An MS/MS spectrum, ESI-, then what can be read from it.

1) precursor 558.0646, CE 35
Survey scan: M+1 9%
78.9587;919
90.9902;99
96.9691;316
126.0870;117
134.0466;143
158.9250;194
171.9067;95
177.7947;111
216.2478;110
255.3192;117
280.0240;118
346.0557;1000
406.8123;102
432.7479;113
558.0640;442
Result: Adenosine 5'-diphosphoribose, Nc1ncnc2c1ncn2C1OC(COP(=O)(O)OP(=O)(O)OCC2OC(O)C(O)C2O)C(O)C1O or a close isomer (C15H23N5O14P2, [M-H]-). tR 1.7 min.
Assigned peaks: m/z 78.9587 O3P-; m/z 96.9691 H2O4P-; m/z 346.0557 C10H13N5O7P-; m/z 558.0640 precursor

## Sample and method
Sample origin: Vibrio cholerae
MS platform: Thermo Fusion Orbitrap
Study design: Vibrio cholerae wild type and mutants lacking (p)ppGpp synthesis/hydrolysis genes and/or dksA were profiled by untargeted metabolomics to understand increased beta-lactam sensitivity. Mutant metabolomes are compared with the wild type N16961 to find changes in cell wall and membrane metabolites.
Method: rp neg
Genotype: wild type
Strain: N16961 background
Material: bacterial cells
This injection: sample source: Bacterial origin
Title: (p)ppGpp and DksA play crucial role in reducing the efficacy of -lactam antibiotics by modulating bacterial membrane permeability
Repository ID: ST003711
